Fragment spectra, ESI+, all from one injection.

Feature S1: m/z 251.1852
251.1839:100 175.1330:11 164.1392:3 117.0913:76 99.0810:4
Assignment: Unassigned. Elutes at 4.6 min.

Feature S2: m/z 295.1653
295.1654:35[C15H23N2O4+ precursor] 236.0918:71[C12H14NO4+ loss of C3H9N] 218.0813:100[C12H12NO3+ loss of C3H11NO] 200.0707:19[C12H10NO2+ loss of C3H13NO2] 190.0863:16[C11H12NO2+] 136.0758:11[C8H10NO+] 136.0395:12[C7H6NO2+]
Assignment: Composition C15H23N2O4+; not identified further. Estimated probability 0.99. Elutes at 3.5 min.

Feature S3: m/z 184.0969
184.0970:54[C9H14NO3+ precursor] 166.1228:5 166.0861:25[C9H12NO2+ loss of H2O] 138.0914:28[C8H12NO+ loss of CH2O2] 124.0759:100[C7H10NO+ loss of C2H4O2] 122.0967:4[C8H12N+ loss of CH2O3] 110.0605:14[C6H8NO+ loss of C3H6O2] 96.0813:4[C6H10N+ loss of C3H4O3] 82.0658:5[C5H8N+]
Assignment: Composition C9H14NO3+; not identified further. Estimated probability 1.00. Elutes at 4.1 min.

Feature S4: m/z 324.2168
324.2173:100[C18H30NO4+ precursor] 306.2068:7[C18H28NO3+ loss of H2O] 306.1710:2 306.1353:3 292.1415:3 288.1955:6 278.2119:2[C17H28NO2+ loss of CH2O2] 262.2161:3 178.1591:4[C12H20N+] 164.1436:3[C11H18N+] 137.0601:2[C8H9O2+] 126.1278:2[C8H16N+] 112.1125:24[C7H14N+] 99.0444:2[C5H7O2+]
Assignment: Composition C18H30NO4+; not identified further. Estimated probability 0.99. Elutes at 4.6 min.

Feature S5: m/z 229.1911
229.1909:26[C12H25N2O2+ precursor] 211.0959:5 193.0860:5 183.1017:12 173.1649:18[C9H21N2O+ loss of C3H4O] 169.0861:24 165.0912:7 156.1384:29[C9H18NO+ loss of C3H7NO] 151.0755:5 145.1336:100[C7H17N2O+ loss of C5H8O] 128.1072:96[C7H14NO+] 123.0808:6[C8H11O+] 99.0445:5[C5H7O2+] 85.0654:5[C5H9O+]
Assignment: Likely formula C12H24N2O2 ([M+H]+, ion C12H25N2O2+). Estimated probability 0.97. Elutes at 4.5 min.

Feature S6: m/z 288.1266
288.1265:69[C13H22NO4S+ precursor] 242.1209:21[C12H20NO2S+ loss of CH2O2] 232.0639:6[C9H14NO4S+ loss of C4H8] 228.1054:100[C11H18NO2S+ loss of C2H4O2] 172.0427:5[C7H10NO2S+] 159.0475:8[C7H11O2S+] 156.1021:5[C8H14NO2+] 128.0708:5[C6H10NO2+] 115.0579:4[C6H11S+]
Assignment: Ion C13H22NO4S+; neutral C13H21NO4S, RDBE 4; structure open. Elutes at 3.4 min.

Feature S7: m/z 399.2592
399.2576:8[C18H39O9+ precursor] 364.1486:5 231.1595:5 195.1224:5[C8H19O5+] 187.1332:7[C10H19O3+] 177.1125:6[C8H17O4+] 151.0964:9[C6H15O4+] 143.1068:17[C8H15O2+] 133.0861:76[C6H13O3+] 99.0810:44[C6H11O+] 99.0451:4[C5H7O2+] 89.0603:100[C4H9O2+] 87.0447:18[C4H7O2+] 81.0705:19[C6H9+]
Assignment: Likely formula C18H38O9 ([M+H]+, ion C18H39O9+). Estimated probability 0.97. Elutes at 4.8 min.
Ranked candidates for C18H38O9 [M+H]+: 8% CCC(CO)(COCCOCCOCCO)COCCOCCOCCO (in silico) | 5% CCC(COCCOCCO)(COCCOCCO)COCCOCCO | 87% none of these

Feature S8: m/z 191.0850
191.0841:59[C7H15N2O2S+ precursor] 174.0584:13[C7H12NO2S+ loss of NH3] 173.0719:17 149.0744:47[C5H13N2OS+ loss of C2H2O] 145.1012:12 132.0480:16[C5H10NOS+ loss of C2H5NO] 131.0855:9 131.0639:12[C5H11N2S+ loss of C2H4O2] 120.0481:61[C4H10NOS+ loss of C3H5NO] 114.0553:100[C5H8NO2+ loss of C2H7NS] 114.0380:15[C5H8NS+ loss of C2H7NO2] 103.0217:56[C4H7OS+ loss of C3H8N2O] 102.0377:16[C4H8NS+ loss of C3H7NO2] 78.0379:10[C2H8NS+]
Assignment: Likely formula C7H14N2O2S ([M+H]+, ion C7H15N2O2S+). Estimated probability 0.87. Elutes at 3.9 min.
Ranked candidates for C7H14N2O2S [M+H]+: 38% S-[2-(3-aminopropanoylamino)ethyl] ethanethioate, CC(=O)SCCNC(=O)CCN | 4% CC(=O)NCCC(=O)SCCN (in silico) | 58% none of these

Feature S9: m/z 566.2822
566.2865:31[C26H40N5O9+ precursor] 495.2458:14[C23H35N4O8+ loss of C3H5NO] 385.2083:23[C17H29N4O6+] 314.1717:21[C14H24N3O5+] 284.1608:36[C13H22N3O4+] 283.1291:42[C13H19N2O5+] 266.1505:15[C13H20N3O3+] 213.1234:26[C10H17N2O3+] 201.1235:16[C9H17N2O3+] 185.1286:78[C9H17N2O2+] 185.0924:100[C8H13N2O3+] 182.0813:26[C9H12NO3+] 157.0974:76[C7H13N2O2+] 86.0607:68[C4H8NO+]
Assignment: Likely formula C26H39N5O9 ([M+H]+, ion C26H40N5O9+). Estimated probability 1.00. Elutes at 3.3 min.

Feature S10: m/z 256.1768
256.1769:67[C11H22N5O2+ precursor] 239.1503:30[C11H19N4O2+ loss of NH3] 213.1711:22[C10H21N4O+ loss of HNCO] 196.1456:4[C10H18N3O+ loss of CH4N2O] 174.1350:100[C6H16N5O+ loss of C5H6O] 157.1085:75[C6H13N4O+ loss of C5H9NO] 132.0656:16 131.1293:42[C5H15N4+] 115.0869:11[C5H11N2O+] 114.1029:26[C5H12N3+] 114.0552:5[C5H8NO2+] 107.0859:17[C8H11+] 98.0605:7[C5H8NO+] 83.0498:24[C5H7O+]
Assignment: Likely formula C11H21N5O2 ([M+H]+, ion C11H22N5O2+). Estimated probability 0.88. Elutes at 3.5 min.
Ranked candidates for C11H21N5O2 [M+H]+: 19% CC(C)=CC(=O)NC(=N)NCCCCNC(N)=O (in silico) | 81% none of these

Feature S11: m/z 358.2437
341.2173:16[C15H33O8+ loss of NH3] 323.1128:9 305.1028:6 295.1179:5 283.1747:5 278.1753:58 277.1075:5 239.1484:5 232.1700:6 177.1124:16[C8H17O4+] 147.1017:5[C7H15O3+] 133.0861:67[C6H13O3+] 89.0603:100[C4H9O2+] 87.0447:8[C4H7O2+]
Assignment: Likely formula C15H32O8 ([M+NH4]+, ion C15H36NO8+). Estimated probability 0.96. Elutes at 3.9 min.
Ranked candidates for C15H32O8 [M+NH4]+: 8% COCCOCCOCCOCCOCCOCCOCCO | 5% OCCCOCCOCCOCCOCCOCCOCCO | 87% none of these

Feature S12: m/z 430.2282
395.2222:6 395.1299:7 377.1198:6 161.0811:9[C7H13O4+] 157.0858:7[C8H13O3+] 147.0653:6[C6H11O4+] 133.0860:16[C6H13O3+] 127.0755:24[C7H11O2+] 117.0549:100[C5H9O3+] 113.0599:6[C6H9O2+] 103.0758:9[C5H11O2+] 103.0394:51[C4H7O3+] 89.0603:20[C4H9O2+] 87.0447:29[C4H7O2+]
Assignment: Likely formula C17H32O11 ([M+NH4]+, ion C17H36NO11+). Class: Carboxylic acids and derivatives. Estimated probability 0.96. Elutes at 4.6 min.
Ranked candidates for C17H32O11 [M+NH4]+: 44% COC(=O)COCCOCCOCCOCCOCCOCCOCC(=O)O | 56% none of these

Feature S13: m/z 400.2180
383.1364:18 365.1239:38 347.1128:27 319.1175:27 301.1072:19 273.1126:15 147.0657:16[C6H11O4+] 133.0862:18[C6H13O3+] 131.0704:14[C6H11O3+] 103.0394:100[C4H7O3+] 99.0446:18[C5H7O2+] 89.0603:19[C4H9O2+] 87.0446:59[C4H7O2+] 86.0970:22
Assignment: Composition C16H34NO10+; not identified further. Estimated probability 0.91. Elutes at 3.6 min.

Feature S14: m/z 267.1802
249.1241:6 203.1062:8 189.0905:6 161.0959:7 151.0965:12[C6H15O4+] 147.0802:7 133.0861:69[C6H13O3+] 105.0704:6[C8H9+] 103.0757:11[C5H11O2+] 99.0810:9[C6H11O+] 89.0603:100[C4H9O2+] 87.0447:6[C4H7O2+] 81.0704:7[C6H9+] 75.0448:8[C3H7O2+]
Assignment: Likely formula C12H26O6 ([M+H]+, ion C12H27O6+). Estimated probability 0.94. Elutes at 3.7 min.

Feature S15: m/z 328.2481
328.2486:78[C18H34NO4+ precursor] 310.2377:100[C18H32NO3+ loss of H2O] 292.2271:27[C18H30NO2+ loss of 2 H2O] 138.1277:6[C9H16N+] 112.1109:10
Assignment: Likely formula C18H33NO4 ([M+H]+, ion C18H34NO4+). Estimated probability 0.83. Elutes at 4.7 min.

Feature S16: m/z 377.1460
377.1443:81[C17H21N4O6+ precursor] 359.1270:7 243.0877:100 216.0773:7[C11H10N3O2+] 172.0870:9[C10H10N3+] 99.0446:6[C5H7O2+]
Assignment: [M+H]+, C17H20N4O6, Cc1cc2nc3c(=O)[nH]c(=O)nc-3n(CC(O)C(O)C(O)CO)c2cc1C, Riboflavin [level 2]. Elutes at 3.8 min.

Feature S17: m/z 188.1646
188.1645:100[C10H22NO2+ precursor] 160.0751:2 153.0911:3 152.1432:2[C10H18N+ loss of 2 H2O] 142.1592:37[C9H20N+ loss of CH2O2] 142.1228:3[C8H16NO+ loss of C2H6O] 132.1021:14[C6H14NO2+ loss of C4H8] 128.1073:2[C7H14NO+ loss of C3H8O] 100.1125:19[C6H14N+ loss of C4H8O2] 86.0971:19[C5H12N+] 84.0451:2[C4H6NO+] 76.0400:2[C2H6NO2+]
Assignment: Likely formula C10H21NO2 ([M+H]+, ion C10H22NO2+). Class: Carboxylic acids and derivatives. Estimated probability 0.97. Elutes at 3.7 min.
Ranked candidates for C10H21NO2 [M+H]+: 36% 2-(dibutylamino)acetic acid, CCCCN(CCCC)CC(=O)O | 64% none of these

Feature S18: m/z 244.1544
226.1796:5 185.0811:100[C9H13O4+ loss of C3H9N] 162.1127:5[C7H16NO3+ loss of C5H6O] 144.1021:26[C7H14NO2+] 83.0498:56[C5H7O+]
Assignment: Composition C12H22NO4+; not identified further. Estimated probability 1.00. Elutes at 3.7 min.

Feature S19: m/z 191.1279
173.0619:11 173.0230:19 163.0748:7 146.0601:11 145.1013:14 145.0650:10 131.0857:9 117.0699:8 115.0757:100[C6H11O2+ loss of C3H8O2] 97.0653:82[C6H9O+ loss of C3H10O3] 91.0549:7[C7H7+] 87.0447:12[C4H7O2+] 79.0549:9[C6H7+] 75.0448:50[C3H7O2+]
Assignment: Composition C9H19O4+; not identified further. Estimated probability 1.00. Elutes at 3.4 min.

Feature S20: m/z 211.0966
211.0966:37[C11H15O4+ precursor] 193.1220:22 165.0911:40[C10H13O2+ loss of CH2O2] 153.0910:49[C9H13O2+ loss of C2H2O2] 151.0755:33[C9H11O2+ loss of C2H4O2] 147.0806:26[C10H11O+ loss of CH2O2 + H2O] 135.0806:21[C9H11O+ loss of C2H4O3] 133.1014:23[C10H13+ loss of CH2O4] 123.0808:22[C8H11O+ loss of C3H4O3] 119.0858:21[C9H11+ loss of C2H4O4] 113.0601:39[C6H9O2+ loss of C5H6O2] 109.0652:28[C7H9O+] 99.0446:31[C5H7O2+] 81.0342:100[C5H5O+]
Assignment: Likely formula C11H14O4 ([M+H]+, ion C11H15O4+). Estimated probability 0.95. Elutes at 4.3 min.

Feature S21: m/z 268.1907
268.1907:100[C15H26NO3+ precursor] 250.1802:3[C15H24NO2+ loss of H2O] 250.1084:1 222.1141:1 208.1696:9[C13H22NO+ loss of C2H4O2] 186.1126:20[C9H16NO3+ loss of C6H10] 180.1746:2[C12H22N+ loss of C3H4O3] 168.1019:1[C9H14NO2+] 126.0917:1[C7H12NO+] 117.0550:11[C5H9O3+]
Assignment: Composition C15H26NO3+; not identified further. Estimated probability 0.99. Elutes at 4.1 min.

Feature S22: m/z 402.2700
385.2440:10[C17H37O9+ loss of NH3] 367.1389:10 349.1286:10 331.1179:5 321.1341:7 321.0966:5 303.1227:6 177.1123:16[C8H17O4+] 133.0861:69[C6H13O3+] 104.1075:7 89.0603:100[C4H9O2+] 87.0446:9[C4H7O2+] 86.0970:4
Assignment: Likely formula C17H36O9 ([M+NH4]+, ion C17H40NO9+). Class: Organooxygen compounds. Estimated probability 0.98. Elutes at 4.1 min.

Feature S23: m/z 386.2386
369.1161:27 351.1452:27 351.1079:48 341.1813:38[C14H29O9+ loss of C2H7N] 333.1342:26 333.0973:32 323.1128:31 305.1028:29 133.0861:54[C6H13O3+] 117.0551:25[C5H9O3+] 103.0394:68[C4H7O3+] 89.0603:71[C4H9O2+] 87.0447:100[C4H7O2+] 86.0969:23
Assignment: Composition C16H36NO9+; not identified further. Estimated probability 0.97. Elutes at 3.5 min.

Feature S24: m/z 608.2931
608.2939:42[C28H42N5O10+ precursor] 537.2565:20[C25H37N4O9+ loss of C3H5NO] 367.1980:29 356.1811:10 307.1291:74[C15H19N2O5+] 296.1602:30[C14H22N3O4+] 284.1610:28[C13H22N3O4+] 215.1393:9[C10H19N2O3+] 213.1234:32[C10H17N2O3+] 185.1284:100[C9H17N2O2+] 185.0923:98[C8H13N2O3+] 182.0819:10[C9H12NO3+] 157.0972:75[C7H13N2O2+] 86.0606:89[C4H8NO+]
Assignment: Likely formula C28H41N5O10 ([M+H]+, ion C28H42N5O10+). Estimated probability 0.94. Elutes at 3.7 min.

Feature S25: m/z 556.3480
556.3510:100[C29H50NO9+ precursor] 538.3380:51[C29H48NO8+ loss of H2O] 230.1389:85[C11H20NO4+] 212.1281:34[C11H18NO3+] 194.1186:19[C11H16NO2+] 161.1325:23[C12H17+] 159.1169:20[C12H15+] 121.1014:70[C9H13+] 120.0809:19[C8H10N+] 119.0856:25[C9H11+] 110.0971:19[C7H12N+] 107.0860:41[C8H11+] 95.0860:42[C7H11+] 93.0704:24[C7H9+]
Assignment: Composition C29H50NO9+; not identified further. Estimated probability 0.97. Elutes at 4.8 min.

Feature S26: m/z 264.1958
264.1958:100[C16H26NO2+ precursor] 246.1123:2 246.0740:2 223.0942:2 218.1168:2 182.1177:3[C10H16NO2+ loss of C6H10] 172.1332:18[C9H18NO2+ loss of C7H8] 130.0866:2[C6H12NO2+] 119.0859:2[C9H11+] 91.0548:37[C7H7+]
Assignment: Composition C16H26NO2+; not identified further. Estimated probability 1.00. Elutes at 4.5 min.

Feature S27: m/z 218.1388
201.1121:10[C10H17O4+ loss of NH3] 155.1067:100[C9H15O2+ loss of CH5NO2] 115.0757:6[C6H11O2+] 113.0965:13[C7H13O+] 97.0653:30[C6H9O+] 95.0861:12[C7H11+]
Assignment: Composition C10H20NO4+; not identified further. Estimated probability 1.00. Elutes at 4.5 min.

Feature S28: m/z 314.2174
297.1907:24[C13H29O7+ loss of NH3] 296.1855:6 195.1228:7[C8H19O5+] 191.1277:4 177.1122:9 147.1017:6[C7H15O3+] 133.0861:69[C6H13O3+] 89.0603:100[C4H9O2+] 87.0446:5[C4H7O2+]
Assignment: Likely formula C13H28O7 ([M+NH4]+, ion C13H32NO7+). Estimated probability 0.99. Elutes at 3.6 min.

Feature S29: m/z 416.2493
381.1630:5 381.1123:8 363.1460:6 363.1057:6 353.1229:5 335.1129:7 317.1391:5 161.0811:7[C7H13O4+] 133.0862:7[C6H13O3+] 117.0549:16[C5H9O3+] 103.0394:6[C4H7O3+] 99.0445:100[C5H7O2+] 89.0603:12[C4H9O2+] 86.0970:7
Assignment: Likely formula C17H34O10 ([M+NH4]+, ion C17H38NO10+). Estimated probability 0.97. Elutes at 4.1 min.

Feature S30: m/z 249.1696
175.0870:13 157.0496:42 133.0497:9[C5H9O4+] 129.0184:6 117.0914:6[C6H13O2+] 115.0757:100[C6H11O2+] 109.1016:10[C8H13+] 107.0860:8[C8H11+] 97.0653:37[C6H9O+] 75.0448:13[C3H7O2+]
Assignment: Likely formula C12H24O5 ([M+H]+, ion C12H25O5+). Estimated probability 0.95. Elutes at 4.6 min.

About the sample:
Source given for the study: environmental samples
Mass spectrometer: Q Exactive
Preparation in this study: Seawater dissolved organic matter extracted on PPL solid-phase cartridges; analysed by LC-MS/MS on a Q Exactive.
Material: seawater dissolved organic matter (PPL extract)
Setting: coastal survey (SMART)
Extract: PPL solid phase extraction
Project: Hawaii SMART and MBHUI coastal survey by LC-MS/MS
Keywords: DOM, Hawaii, Non-targeted LC-MS/MS
